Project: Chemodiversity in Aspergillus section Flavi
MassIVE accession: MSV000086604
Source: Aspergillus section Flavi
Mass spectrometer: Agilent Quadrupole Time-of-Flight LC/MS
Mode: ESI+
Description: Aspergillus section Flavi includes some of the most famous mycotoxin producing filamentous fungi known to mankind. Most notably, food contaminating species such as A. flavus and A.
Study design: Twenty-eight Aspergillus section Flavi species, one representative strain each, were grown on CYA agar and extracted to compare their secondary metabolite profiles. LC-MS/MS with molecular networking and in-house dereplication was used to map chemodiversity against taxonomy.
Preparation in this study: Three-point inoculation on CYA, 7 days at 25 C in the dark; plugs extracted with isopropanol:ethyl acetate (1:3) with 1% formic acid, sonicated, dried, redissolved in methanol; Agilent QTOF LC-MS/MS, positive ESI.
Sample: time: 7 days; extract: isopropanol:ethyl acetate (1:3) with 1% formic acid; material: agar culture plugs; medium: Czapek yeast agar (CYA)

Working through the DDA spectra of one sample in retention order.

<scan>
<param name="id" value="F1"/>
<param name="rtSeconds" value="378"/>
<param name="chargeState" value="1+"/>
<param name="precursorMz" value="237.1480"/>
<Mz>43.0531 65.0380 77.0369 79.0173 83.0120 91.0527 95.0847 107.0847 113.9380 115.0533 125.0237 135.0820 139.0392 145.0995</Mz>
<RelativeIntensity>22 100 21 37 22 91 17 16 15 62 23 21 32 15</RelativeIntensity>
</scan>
Ion formula C14H21O3+; adduct and structure open. Estimated probability 0.98.
Assigned peaks: m/z 65.0380 C5H5+; m/z 79.0173 C5H3O+; m/z 83.0120 C4H3O2+; m/z 95.0847 C7H11+; m/z 107.0847 C8H11+; m/z 115.0533 C9H7+; m/z 125.0237 C6H5O3+; m/z 139.0392 C7H7O3+ loss of C7H14

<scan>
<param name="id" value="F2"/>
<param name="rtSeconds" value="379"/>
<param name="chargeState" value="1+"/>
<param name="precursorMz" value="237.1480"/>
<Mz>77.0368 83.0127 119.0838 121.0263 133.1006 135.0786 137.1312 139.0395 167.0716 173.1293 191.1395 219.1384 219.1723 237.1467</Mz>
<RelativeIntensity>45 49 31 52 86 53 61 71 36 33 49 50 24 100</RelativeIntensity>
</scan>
Ion formula C14H21O3+; adduct and structure open. Estimated probability 1.00.
Possible structures for C14H22O4 [M+H-H2O]+ (probability): 0.30 CC(C)C1CCC(CO)=CC1C=C(CO)C(=O)O; 0.70 none of these
Assigned peaks: m/z 83.0127 C4H3O2+; m/z 133.1006 C10H13+; m/z 137.1312 C10H17+; m/z 139.0395 C7H7O3+ loss of C7H14; m/z 219.1384 C14H19O2+ loss of H2O; m/z 237.1467 C14H21O3+ precursor

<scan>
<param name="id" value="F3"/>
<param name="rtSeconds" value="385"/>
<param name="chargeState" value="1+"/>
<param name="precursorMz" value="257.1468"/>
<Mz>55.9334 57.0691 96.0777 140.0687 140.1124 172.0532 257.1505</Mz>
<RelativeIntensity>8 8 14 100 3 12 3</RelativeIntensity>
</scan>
Ion formula C10H22N2NaO4+; adduct and structure open. Estimated probability 0.99.
Assigned peaks: m/z 57.0691 C4H9+; m/z 96.0777 C4H11NNa+; m/z 140.0687 C5H11NNaO2+

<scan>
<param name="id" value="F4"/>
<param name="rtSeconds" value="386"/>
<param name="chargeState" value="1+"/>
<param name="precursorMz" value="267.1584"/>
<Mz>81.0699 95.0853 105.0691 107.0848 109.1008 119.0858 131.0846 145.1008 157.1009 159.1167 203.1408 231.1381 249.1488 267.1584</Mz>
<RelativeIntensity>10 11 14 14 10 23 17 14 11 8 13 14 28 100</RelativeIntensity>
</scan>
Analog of parthenolide (C=C1C(=O)OC2C1CCC(C)=CCCC1(C)OC21); mass difference +18.0106, +H2O. That gives C15H23O4+. Most simply water added: a hydrated form, or a less dehydrated ion of the same compound, position undetermined. The formula is firmer than the structure.
Assigned peaks: m/z 81.0699 C6H9+; m/z 95.0853 C7H11+; m/z 105.0691 C8H9+; m/z 107.0848 C8H11+; m/z 109.1008 C8H13+; m/z 119.0858 C9H11+; m/z 131.0846 C10H11+; m/z 145.1008 C11H13+; m/z 157.1009 C12H13+; m/z 159.1167 C12H15+; m/z 231.1381 C15H19O2+ loss of 2 H2O; m/z 249.1488 C15H21O3+ loss of H2O; m/z 267.1584 C15H23O4+ precursor

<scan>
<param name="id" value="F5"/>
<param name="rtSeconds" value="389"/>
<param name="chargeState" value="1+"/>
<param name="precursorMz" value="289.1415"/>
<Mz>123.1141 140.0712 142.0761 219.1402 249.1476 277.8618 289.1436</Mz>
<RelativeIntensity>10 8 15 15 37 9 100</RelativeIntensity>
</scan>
Unassigned.

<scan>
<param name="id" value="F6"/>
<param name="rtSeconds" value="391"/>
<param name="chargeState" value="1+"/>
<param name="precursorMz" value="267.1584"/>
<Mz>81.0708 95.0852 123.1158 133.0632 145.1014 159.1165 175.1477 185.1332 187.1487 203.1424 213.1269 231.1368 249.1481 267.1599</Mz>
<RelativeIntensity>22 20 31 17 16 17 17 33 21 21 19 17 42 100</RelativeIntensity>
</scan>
Ion formula C15H23O4+; adduct and structure open. Estimated probability 1.00.
Assigned peaks: m/z 95.0852 C7H11+; m/z 123.1158 C9H15+; m/z 145.1014 C11H13+; m/z 159.1165 C12H15+; m/z 175.1477 C13H19+ loss of C2H4O4; m/z 187.1487 C14H19+ loss of CH4O4; m/z 203.1424 C14H19O+ loss of CH2O2 + H2O; m/z 213.1269 C15H17O+ loss of 3 H2O; m/z 231.1368 C15H19O2+ loss of 2 H2O; m/z 249.1481 C15H21O3+ loss of H2O; m/z 267.1599 C15H23O4+ precursor

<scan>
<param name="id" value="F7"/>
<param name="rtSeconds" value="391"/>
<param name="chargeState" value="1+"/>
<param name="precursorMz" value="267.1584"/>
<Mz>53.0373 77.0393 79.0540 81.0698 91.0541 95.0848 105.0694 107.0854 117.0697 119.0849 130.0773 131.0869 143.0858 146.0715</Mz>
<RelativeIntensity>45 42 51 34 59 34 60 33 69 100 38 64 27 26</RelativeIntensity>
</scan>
Ion formula C15H23O4+; adduct and structure open. Estimated probability 1.00.
Assigned peaks: m/z 77.0393 C6H5+; m/z 79.0540 C6H7+; m/z 81.0698 C6H9+; m/z 91.0541 C7H7+; m/z 95.0848 C7H11+; m/z 105.0694 C8H9+; m/z 107.0854 C8H11+; m/z 117.0697 C9H9+; m/z 119.0849 C9H11+; m/z 130.0773 C10H10+•; m/z 143.0858 C11H11+; m/z 146.0715 C10H10O+•

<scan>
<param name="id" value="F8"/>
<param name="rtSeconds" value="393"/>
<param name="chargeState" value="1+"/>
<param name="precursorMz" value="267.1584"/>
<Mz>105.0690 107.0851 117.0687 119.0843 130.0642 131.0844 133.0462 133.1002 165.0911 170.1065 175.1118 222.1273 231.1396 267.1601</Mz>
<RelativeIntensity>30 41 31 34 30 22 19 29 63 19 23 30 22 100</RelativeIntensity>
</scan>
Ion formula C15H23O4+; adduct and structure open. Estimated probability 0.99.
Assigned peaks: m/z 105.0690 C8H9+; m/z 107.0851 C8H11+; m/z 117.0687 C9H9+; m/z 119.0843 C9H11+; m/z 131.0844 C10H11+; m/z 133.1002 C10H13+; m/z 165.0911 C10H13O2+; m/z 175.1118 C12H15O+ loss of C3H8O3; m/z 267.1601 C15H23O4+ precursor

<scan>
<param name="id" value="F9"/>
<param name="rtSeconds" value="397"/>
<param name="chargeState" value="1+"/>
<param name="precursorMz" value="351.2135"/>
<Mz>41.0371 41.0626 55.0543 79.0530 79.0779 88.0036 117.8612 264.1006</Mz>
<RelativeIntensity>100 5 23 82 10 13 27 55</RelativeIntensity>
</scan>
Unassigned.

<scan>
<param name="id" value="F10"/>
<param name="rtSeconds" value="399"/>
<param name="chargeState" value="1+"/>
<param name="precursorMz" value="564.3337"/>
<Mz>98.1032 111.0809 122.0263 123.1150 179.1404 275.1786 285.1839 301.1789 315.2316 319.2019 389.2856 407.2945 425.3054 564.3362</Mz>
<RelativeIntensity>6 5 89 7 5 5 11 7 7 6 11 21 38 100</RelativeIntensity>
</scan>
Unknown.

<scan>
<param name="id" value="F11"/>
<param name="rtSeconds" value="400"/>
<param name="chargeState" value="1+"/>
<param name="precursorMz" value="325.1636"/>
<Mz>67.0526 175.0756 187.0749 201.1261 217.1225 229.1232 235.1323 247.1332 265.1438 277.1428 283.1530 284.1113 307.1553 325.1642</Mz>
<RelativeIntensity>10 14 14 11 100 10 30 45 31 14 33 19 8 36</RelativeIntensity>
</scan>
Likely formula C17H24O6 ([M+H]+, ion C17H25O6+). Estimated probability 0.96.
Assigned peaks: m/z 175.0756 C11H11O2+; m/z 201.1261 C14H17O+; m/z 217.1225 C14H17O2+; m/z 235.1323 C14H19O3+ loss of C3H6O3; m/z 247.1332 C15H19O3+ loss of C2H6O3; m/z 265.1438 C15H21O4+ loss of C2H4O2; m/z 277.1428 C16H21O4+ loss of CH4O2; m/z 283.1530 C15H23O5+ loss of C2H2O; m/z 325.1642 C17H25O6+ precursor

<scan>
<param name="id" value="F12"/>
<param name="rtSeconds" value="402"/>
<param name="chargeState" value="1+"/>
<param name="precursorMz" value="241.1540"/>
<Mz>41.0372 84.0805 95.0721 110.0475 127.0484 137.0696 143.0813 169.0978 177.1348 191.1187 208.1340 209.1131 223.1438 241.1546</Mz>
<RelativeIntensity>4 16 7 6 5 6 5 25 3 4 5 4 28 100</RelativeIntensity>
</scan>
Ion formula C12H21N2O3+; adduct and structure open. Estimated probability 0.91.
Possible structures for C12H20N2O3 [M+H]+ (probability): 0.38 Neohydroxyaspergillic Acid, CC(C)Cc1ncc(C(O)C(C)C)n(O)c1=O; 0.20 CCC(C)(O)c1cnc(CC(C)C)c(=O)n1O; 0.42 none of these
Assigned peaks: m/z 84.0805 C5H10N+; m/z 110.0475 C5H6N2O+•; m/z 143.0813 C6H11N2O2+ loss of C6H10O; m/z 223.1438 C12H19N2O2+ loss of H2O; m/z 241.1546 C12H21N2O3+ precursor

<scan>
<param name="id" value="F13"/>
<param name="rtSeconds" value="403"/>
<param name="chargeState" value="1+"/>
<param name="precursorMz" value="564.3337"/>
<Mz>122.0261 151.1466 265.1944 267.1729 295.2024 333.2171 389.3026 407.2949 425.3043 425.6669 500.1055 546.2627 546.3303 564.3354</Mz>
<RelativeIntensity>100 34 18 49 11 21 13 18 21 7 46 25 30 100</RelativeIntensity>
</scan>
No annotation.

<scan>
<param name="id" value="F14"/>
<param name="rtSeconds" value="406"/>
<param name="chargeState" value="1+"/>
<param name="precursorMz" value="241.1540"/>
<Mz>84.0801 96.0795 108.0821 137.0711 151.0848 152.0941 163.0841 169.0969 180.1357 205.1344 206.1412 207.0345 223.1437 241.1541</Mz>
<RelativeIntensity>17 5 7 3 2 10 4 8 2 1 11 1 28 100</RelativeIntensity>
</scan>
Ion formula C12H21N2O3+; adduct and structure open. Estimated probability 0.97.
Possible structures for C12H20N2O3 [M+H]+ (probability): 0.07 CCC(C)(O)c1cnc(CC(C)C)c(=O)n1O; 0.04 Neohydroxyaspergillic Acid, CC(C)Cc1ncc(C(O)C(C)C)n(O)c1=O; 0.89 none of these
Assigned peaks: m/z 84.0801 C5H10N+; m/z 137.0711 C7H9N2O+; m/z 152.0941 C8H12N2O+•; m/z 169.0969 C8H13N2O2+ loss of C4H8O; m/z 206.1412 C12H18N2O+•; m/z 223.1437 C12H19N2O2+ loss of H2O; m/z 241.1541 C12H21N2O3+ precursor

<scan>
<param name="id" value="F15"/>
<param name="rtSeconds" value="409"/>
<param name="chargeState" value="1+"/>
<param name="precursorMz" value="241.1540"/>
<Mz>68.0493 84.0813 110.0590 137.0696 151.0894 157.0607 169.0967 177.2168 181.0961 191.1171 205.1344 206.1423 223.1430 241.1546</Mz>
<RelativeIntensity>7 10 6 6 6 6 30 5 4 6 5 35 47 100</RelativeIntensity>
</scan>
Likely formula C12H20N2O3 ([M+H]+, ion C12H21N2O3+). Estimated probability 0.93.
Possible structures for C12H20N2O3 [M+H]+ (probability): 0.29 CC(C)Cc1ncc(C(O)C(C)C)[n+]([O-])c1O; 0.14 CCC(C)(O)c1cnc(CC(C)C)c(=O)n1O; 0.57 none of these
Assigned peaks: m/z 68.0493 C4H6N+; m/z 84.0813 C5H10N+; m/z 110.0590 C6H8NO+; m/z 157.0607 C6H9N2O3+ loss of C6H12; m/z 169.0967 C8H13N2O2+ loss of C4H8O; m/z 181.0961 C9H13N2O2+ loss of C3H8O; m/z 191.1171 C11H15N2O+ loss of CH6O2; m/z 223.1430 C12H19N2O2+ loss of H2O; m/z 241.1546 C12H21N2O3+ precursor

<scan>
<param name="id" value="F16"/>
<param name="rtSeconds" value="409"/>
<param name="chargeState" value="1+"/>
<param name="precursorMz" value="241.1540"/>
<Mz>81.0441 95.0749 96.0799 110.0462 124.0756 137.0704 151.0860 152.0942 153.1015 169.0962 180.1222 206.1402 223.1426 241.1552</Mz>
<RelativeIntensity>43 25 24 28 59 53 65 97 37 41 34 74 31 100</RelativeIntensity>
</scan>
Likely formula C12H20N2O3 ([M+H]+, ion C12H21N2O3+). Class: Diazines. Estimated probability 0.89.
Possible structures for C12H20N2O3 [M+H]+ (probability): 0.19 Neohydroxyaspergillic Acid, CC(C)Cc1ncc(C(O)C(C)C)n(O)c1=O; 0.16 CCC(C)(O)c1cnc(CC(C)C)c(=O)n1O; 0.65 none of these
Assigned peaks: m/z 81.0441 C4H5N2+; m/z 96.0799 C6H10N+; m/z 124.0756 C7H10NO+; m/z 137.0704 C7H9N2O+; m/z 151.0860 C8H11N2O+ loss of C4H10O2; m/z 152.0942 C8H12N2O+•; m/z 153.1015 C8H13N2O+ loss of C4H8O2; m/z 169.0962 C8H13N2O2+ loss of C4H8O; m/z 206.1402 C12H18N2O+•; m/z 223.1426 C12H19N2O2+ loss of H2O; m/z 241.1552 C12H21N2O3+ precursor

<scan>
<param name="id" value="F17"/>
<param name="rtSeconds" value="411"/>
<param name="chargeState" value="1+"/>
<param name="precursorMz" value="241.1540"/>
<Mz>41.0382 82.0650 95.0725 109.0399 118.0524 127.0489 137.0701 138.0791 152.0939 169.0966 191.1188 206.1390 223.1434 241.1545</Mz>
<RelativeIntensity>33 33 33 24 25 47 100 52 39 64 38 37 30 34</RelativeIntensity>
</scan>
Likely formula C12H20N2O3 ([M+H]+, ion C12H21N2O3+). Class: Diazines. Estimated probability 0.91.
Possible structures for C12H20N2O3 [M+H]+ (probability): 0.19 Neohydroxyaspergillic Acid, CC(C)Cc1ncc(C(O)C(C)C)n(O)c1=O; 0.16 CCC(C)(O)c1cnc(CC(C)C)c(=O)n1O; 0.65 none of these
Assigned peaks: m/z 41.0382 C3H5+; m/z 82.0650 C5H8N+; m/z 109.0399 C5H5N2O+; m/z 118.0524 C7H6N2+•; m/z 137.0701 C7H9N2O+; m/z 138.0791 C7H10N2O+•; m/z 152.0939 C8H12N2O+•; m/z 169.0966 C8H13N2O2+ loss of C4H8O; m/z 223.1434 C12H19N2O2+ loss of H2O; m/z 241.1545 C12H21N2O3+ precursor

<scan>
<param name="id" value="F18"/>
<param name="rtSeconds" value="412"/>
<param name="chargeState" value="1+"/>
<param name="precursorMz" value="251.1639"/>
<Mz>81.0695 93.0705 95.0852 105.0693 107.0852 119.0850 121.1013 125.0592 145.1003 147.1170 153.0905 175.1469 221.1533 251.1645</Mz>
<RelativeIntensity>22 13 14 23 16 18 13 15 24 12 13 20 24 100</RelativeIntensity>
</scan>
Likely formula C15H22O3 ([M+H]+, ion C15H23O3+). Estimated probability 0.91.
Assigned peaks: m/z 81.0695 C6H9+; m/z 93.0705 C7H9+; m/z 95.0852 C7H11+; m/z 105.0693 C8H9+; m/z 107.0852 C8H11+; m/z 119.0850 C9H11+; m/z 121.1013 C9H13+; m/z 125.0592 C7H9O2+; m/z 145.1003 C11H13+; m/z 147.1170 C11H15+; m/z 153.0905 C9H13O2+ loss of C6H10O; m/z 175.1469 C13H19+ loss of C2H4O3; m/z 221.1533 C14H21O2+ loss of CH2O; m/z 251.1645 C15H23O3+ precursor

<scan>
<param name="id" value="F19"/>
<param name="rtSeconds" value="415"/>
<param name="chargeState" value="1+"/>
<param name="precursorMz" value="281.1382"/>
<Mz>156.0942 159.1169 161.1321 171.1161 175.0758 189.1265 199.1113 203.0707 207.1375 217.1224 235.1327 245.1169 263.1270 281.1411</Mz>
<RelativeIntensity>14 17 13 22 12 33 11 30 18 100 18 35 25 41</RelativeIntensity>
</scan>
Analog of Lactucin (C=C1C(=O)OC2C3C(CO)=CC(=O)C3=C(C)CC(O)C12); mass difference +4.0313, +H4. Likely C15H20O5, observed as [M+H]+. The formula is firmer than the structure.
Assigned peaks: m/z 159.1169 C12H15+; m/z 161.1321 C12H17+; m/z 171.1161 C13H15+; m/z 175.0758 C11H11O2+; m/z 189.1265 C13H17O+ loss of C2H4O4; m/z 199.1113 C14H15O+ loss of CH6O4; m/z 207.1375 C13H19O2+ loss of C2H2O3; m/z 217.1224 C14H17O2+ loss of CH2O2 + H2O; m/z 235.1327 C14H19O3+ loss of CH2O2; m/z 245.1169 C15H17O3+ loss of 2 H2O; m/z 263.1270 C15H19O4+ loss of H2O; m/z 281.1411 C15H21O5+ precursor

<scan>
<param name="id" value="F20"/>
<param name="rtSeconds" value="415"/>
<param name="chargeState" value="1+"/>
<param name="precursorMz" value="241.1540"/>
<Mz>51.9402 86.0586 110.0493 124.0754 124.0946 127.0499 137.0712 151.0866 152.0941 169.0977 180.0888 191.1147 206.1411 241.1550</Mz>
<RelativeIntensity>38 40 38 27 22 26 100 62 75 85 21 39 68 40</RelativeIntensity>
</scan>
Likely formula C12H20N2O3 ([M+H]+, ion C12H21N2O3+). Class: Diazines. Estimated probability 0.91.
Possible structures for C12H20N2O3 [M+H]+ (probability): 0.19 Neohydroxyaspergillic Acid, CC(C)Cc1ncc(C(O)C(C)C)n(O)c1=O; 0.16 CCC(C)(O)c1cnc(CC(C)C)c(=O)n1O; 0.65 none of these
Assigned peaks: m/z 124.0754 C7H10NO+; m/z 127.0499 C5H7N2O2+; m/z 137.0712 C7H9N2O+; m/z 151.0866 C8H11N2O+ loss of C4H10O2; m/z 152.0941 C8H12N2O+•; m/z 169.0977 C8H13N2O2+ loss of C4H8O; m/z 180.0888 C9H12N2O2+•; m/z 206.1411 C12H18N2O+•; m/z 241.1550 C12H21N2O3+ precursor

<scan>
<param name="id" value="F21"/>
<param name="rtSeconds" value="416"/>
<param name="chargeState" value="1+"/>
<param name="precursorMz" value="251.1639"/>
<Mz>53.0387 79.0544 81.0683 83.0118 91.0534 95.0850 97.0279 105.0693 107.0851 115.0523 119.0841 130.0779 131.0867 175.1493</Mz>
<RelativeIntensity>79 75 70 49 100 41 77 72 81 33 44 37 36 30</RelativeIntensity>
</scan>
Ion formula C15H23O3+; adduct and structure open. Estimated probability 1.00.
Assigned peaks: m/z 53.0387 C4H5+; m/z 79.0544 C6H7+; m/z 83.0118 C4H3O2+; m/z 91.0534 C7H7+; m/z 95.0850 C7H11+; m/z 97.0279 C5H5O2+; m/z 105.0693 C8H9+; m/z 107.0851 C8H11+; m/z 130.0779 C10H10+•

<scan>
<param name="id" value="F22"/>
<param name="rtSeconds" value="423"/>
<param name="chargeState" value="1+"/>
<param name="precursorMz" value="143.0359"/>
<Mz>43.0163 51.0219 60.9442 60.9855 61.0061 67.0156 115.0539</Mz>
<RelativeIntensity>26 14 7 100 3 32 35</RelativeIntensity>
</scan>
No confident match or formula.

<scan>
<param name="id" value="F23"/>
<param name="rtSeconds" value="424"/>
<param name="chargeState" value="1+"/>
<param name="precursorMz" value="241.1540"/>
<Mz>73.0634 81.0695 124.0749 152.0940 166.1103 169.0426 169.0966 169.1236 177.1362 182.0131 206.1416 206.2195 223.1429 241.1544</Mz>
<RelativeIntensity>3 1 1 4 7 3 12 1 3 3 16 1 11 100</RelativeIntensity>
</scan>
Best ion formula, uncertain: C12H21N2O3+. Estimated probability 0.80.
Possible structures for C12H20N2O3 [M+H]+ (probability): 0.35 Neohydroxyaspergillic Acid, CC(C)Cc1ncc(C(O)C(C)C)n(O)c1=O; 0.13 CCC(C)(O)c1cnc(CC(C)C)c(=O)n1O; 0.52 none of these
Assigned peaks: m/z 81.0695 C6H9+; m/z 124.0749 C7H10NO+; m/z 152.0940 C8H12N2O+•; m/z 166.1103 C9H14N2O+•; m/z 169.0966 C8H13N2O2+ loss of C4H8O; m/z 206.1416 C12H18N2O+•; m/z 223.1429 C12H19N2O2+ loss of H2O; m/z 241.1544 C12H21N2O3+ precursor

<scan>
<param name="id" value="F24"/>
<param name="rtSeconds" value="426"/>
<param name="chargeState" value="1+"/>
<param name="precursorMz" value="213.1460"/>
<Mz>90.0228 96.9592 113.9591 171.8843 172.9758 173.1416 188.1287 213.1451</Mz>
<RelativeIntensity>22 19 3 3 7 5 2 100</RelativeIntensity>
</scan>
No annotation.

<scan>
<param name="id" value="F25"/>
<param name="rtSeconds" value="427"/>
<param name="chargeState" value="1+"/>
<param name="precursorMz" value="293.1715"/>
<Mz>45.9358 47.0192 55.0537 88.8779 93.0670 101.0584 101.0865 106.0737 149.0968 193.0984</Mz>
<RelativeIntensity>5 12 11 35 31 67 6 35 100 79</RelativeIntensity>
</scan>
Not annotated.

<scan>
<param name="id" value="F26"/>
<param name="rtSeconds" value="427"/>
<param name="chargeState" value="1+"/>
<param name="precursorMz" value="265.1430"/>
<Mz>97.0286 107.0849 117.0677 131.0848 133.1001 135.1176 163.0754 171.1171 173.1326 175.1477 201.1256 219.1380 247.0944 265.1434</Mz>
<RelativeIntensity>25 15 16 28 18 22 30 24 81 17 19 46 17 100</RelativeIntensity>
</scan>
Ion formula C15H21O4+; adduct and structure open. Estimated probability 1.00.
Assigned peaks: m/z 97.0286 C5H5O2+; m/z 107.0849 C8H11+; m/z 131.0848 C10H11+; m/z 133.1001 C10H13+; m/z 163.0754 C10H11O2+; m/z 171.1171 C13H15+ loss of C2H6O4; m/z 173.1326 C13H17+ loss of C2H4O4; m/z 175.1477 C13H19+ loss of C2H2O4; m/z 219.1380 C14H19O2+ loss of CH2O2; m/z 265.1434 C15H21O4+ precursor

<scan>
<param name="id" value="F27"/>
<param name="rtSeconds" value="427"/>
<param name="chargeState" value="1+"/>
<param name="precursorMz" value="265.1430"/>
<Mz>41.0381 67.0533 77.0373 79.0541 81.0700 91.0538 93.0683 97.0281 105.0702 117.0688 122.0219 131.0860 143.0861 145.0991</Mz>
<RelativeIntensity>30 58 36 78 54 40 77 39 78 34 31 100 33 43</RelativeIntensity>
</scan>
Likely formula C15H20O4 ([M+H]+, ion C15H21O4+). Estimated probability 0.76.
Possible structures (probability): 0.43 C=C1C(=O)OCC1CC=C(C)CC1CC(C)C(=O)O1 as [M+H]+; 0.04 Hymenoxon, C=C1C(=O)OC2CC(C)C3CC(O)OC(O)C3(C)CC12 as [M+H-H2O]+; 0.53 none of these
Assigned peaks: m/z 41.0381 C3H5+; m/z 67.0533 C5H7+; m/z 79.0541 C6H7+; m/z 81.0700 C6H9+; m/z 91.0538 C7H7+; m/z 97.0281 C5H5O2+; m/z 105.0702 C8H9+; m/z 117.0688 C9H9+; m/z 131.0860 C10H11+; m/z 143.0861 C11H11+

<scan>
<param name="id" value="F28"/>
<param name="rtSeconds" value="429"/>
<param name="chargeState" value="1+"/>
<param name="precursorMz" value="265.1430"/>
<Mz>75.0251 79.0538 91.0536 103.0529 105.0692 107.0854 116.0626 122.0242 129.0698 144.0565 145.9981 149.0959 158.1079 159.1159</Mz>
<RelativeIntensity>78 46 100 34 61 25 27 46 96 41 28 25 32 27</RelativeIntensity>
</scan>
Ion formula C15H21O4+; adduct and structure open. Estimated probability 1.00.
Assigned peaks: m/z 79.0538 C6H7+; m/z 91.0536 C7H7+; m/z 105.0692 C8H9+; m/z 107.0854 C8H11+; m/z 116.0626 C9H8+•; m/z 129.0698 C10H9+; m/z 144.0565 C10H8O+•; m/z 149.0959 C10H13O+; m/z 158.1079 C12H14+•; m/z 159.1159 C12H15+

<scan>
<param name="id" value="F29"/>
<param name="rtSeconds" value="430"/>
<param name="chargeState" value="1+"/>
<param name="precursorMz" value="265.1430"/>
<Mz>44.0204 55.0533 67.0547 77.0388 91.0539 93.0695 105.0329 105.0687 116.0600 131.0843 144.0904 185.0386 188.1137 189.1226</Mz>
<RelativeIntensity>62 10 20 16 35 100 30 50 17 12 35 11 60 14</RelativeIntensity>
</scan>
Ion formula C15H21O4+; adduct and structure open. Estimated probability 0.98.
Assigned peaks: m/z 55.0533 C4H7+; m/z 67.0547 C5H7+; m/z 77.0388 C6H5+; m/z 91.0539 C7H7+; m/z 93.0695 C7H9+; m/z 105.0329 C7H5O+; m/z 105.0687 C8H9+; m/z 131.0843 C10H11+

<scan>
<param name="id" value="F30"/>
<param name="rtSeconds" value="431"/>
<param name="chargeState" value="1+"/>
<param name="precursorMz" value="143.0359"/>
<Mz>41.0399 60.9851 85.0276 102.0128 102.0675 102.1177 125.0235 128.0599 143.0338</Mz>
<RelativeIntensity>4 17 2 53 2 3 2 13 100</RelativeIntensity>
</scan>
No confident match or formula.
